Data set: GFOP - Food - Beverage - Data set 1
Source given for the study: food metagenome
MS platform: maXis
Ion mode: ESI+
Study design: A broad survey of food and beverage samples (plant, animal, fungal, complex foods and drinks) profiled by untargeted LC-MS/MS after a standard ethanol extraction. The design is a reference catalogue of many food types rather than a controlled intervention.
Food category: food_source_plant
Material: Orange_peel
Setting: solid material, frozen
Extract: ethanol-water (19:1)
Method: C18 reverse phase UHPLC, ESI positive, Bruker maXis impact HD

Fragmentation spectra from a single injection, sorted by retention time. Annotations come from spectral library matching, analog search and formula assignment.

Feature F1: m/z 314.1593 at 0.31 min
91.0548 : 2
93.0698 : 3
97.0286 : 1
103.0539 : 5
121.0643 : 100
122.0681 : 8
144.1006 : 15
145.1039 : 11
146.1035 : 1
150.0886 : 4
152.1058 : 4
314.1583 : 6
C15H24NO6+; most likely C15H23NO6 as [M+H]+. No structure assigned.
Assigned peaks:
- 103.0539 = C8H7+
- 121.0643 = C8H9O+
- 144.1006 = C7H14NO2+
- 152.1058 = C9H14NO+
- 314.1583 = C15H24NO6+ precursor
Chance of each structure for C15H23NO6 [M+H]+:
- CNCCc1ccc(OC2OC(CO)C(O)C(O)C2O)cc1 (in silico) (0.19)
- something else (0.81)

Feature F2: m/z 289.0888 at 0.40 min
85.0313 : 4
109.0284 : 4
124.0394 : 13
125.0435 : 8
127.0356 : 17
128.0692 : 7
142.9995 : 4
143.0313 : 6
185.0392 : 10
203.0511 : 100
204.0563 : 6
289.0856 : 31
C10H18NaO8+; most likely C10H18O8 as [M+Na]+. No structure assigned. Class: Organooxygen compounds.
Assigned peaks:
- 109.0284 = C6H5O2+
- 125.0435 = C3H9O5+
- 127.0356 = C4H8NaO3+
- 143.0313 = C4H8NaO4+
- 203.0511 = C6H12NaO6+ (C4H6O2 lost)
- 289.0856 = C10H18NaO8+ precursor
Chance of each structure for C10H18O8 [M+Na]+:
- CC(C)(OC1OC(CO)C(O)C(O)C1O)C(=O)O (0.46)
- CC(C)(O)C(=O)OC1OC(CO)C(O)C(O)C1O (in silico) (0.04)
- something else (0.50)

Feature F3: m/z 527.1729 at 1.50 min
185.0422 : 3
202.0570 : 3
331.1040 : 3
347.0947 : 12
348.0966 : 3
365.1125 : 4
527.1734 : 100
C22H32NaO13+; most likely C22H32O13 as [M+Na]+. No structure assigned. Class: Organooxygen compounds.
Assigned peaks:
- 185.0422 = C6H10NaO5+
- 527.1734 = C22H32NaO13+ precursor

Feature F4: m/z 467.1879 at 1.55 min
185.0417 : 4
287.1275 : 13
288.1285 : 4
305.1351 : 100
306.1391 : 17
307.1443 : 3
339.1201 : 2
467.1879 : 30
C21H32NaO10+; most likely C21H32O10 as [M+Na]+. No structure assigned.
Assigned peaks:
- 185.0417 = C6H10NaO5+
- 305.1351 = C15H22NaO5+
- 467.1879 = C21H32NaO10+ precursor

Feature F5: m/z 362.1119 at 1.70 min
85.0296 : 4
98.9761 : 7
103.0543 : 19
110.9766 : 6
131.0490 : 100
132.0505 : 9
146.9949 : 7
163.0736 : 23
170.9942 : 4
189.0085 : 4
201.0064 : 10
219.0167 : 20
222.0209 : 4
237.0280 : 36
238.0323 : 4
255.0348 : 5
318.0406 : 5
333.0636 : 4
No annotation.

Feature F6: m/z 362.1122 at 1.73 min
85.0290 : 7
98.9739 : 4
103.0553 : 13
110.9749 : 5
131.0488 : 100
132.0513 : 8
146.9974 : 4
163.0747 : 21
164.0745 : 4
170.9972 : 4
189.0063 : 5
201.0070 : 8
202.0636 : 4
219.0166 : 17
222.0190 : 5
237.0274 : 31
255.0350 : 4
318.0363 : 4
Unassigned.

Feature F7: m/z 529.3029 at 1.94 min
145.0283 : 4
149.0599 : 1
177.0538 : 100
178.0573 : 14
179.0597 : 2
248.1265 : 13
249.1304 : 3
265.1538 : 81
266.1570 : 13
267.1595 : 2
Ion formula C28H41N4O6+; adduct and structure open. Class: Cinnamic acids and derivatives.
Assigned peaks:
- 177.0538 = C10H9O3+
- 248.1265 = C14H18NO3+
- 265.1538 = C14H21N2O3+

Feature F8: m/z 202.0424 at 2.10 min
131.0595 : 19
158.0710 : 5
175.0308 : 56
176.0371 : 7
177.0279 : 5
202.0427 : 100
Level 2: Thiabendazole | C10H7N3S | [M+H]+ | c12ccccc1nc(-c1cscn1)[nH]2. Belongs to Benzimidazoles.
Assigned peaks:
- 131.0595 = C8H7N2+ (C2HNS lost)
- 158.0710 = C9H8N3+ (CS lost)
- 175.0308 = C9H7N2S+ (HCN lost)
- 202.0427 = C10H8N3S+ precursor
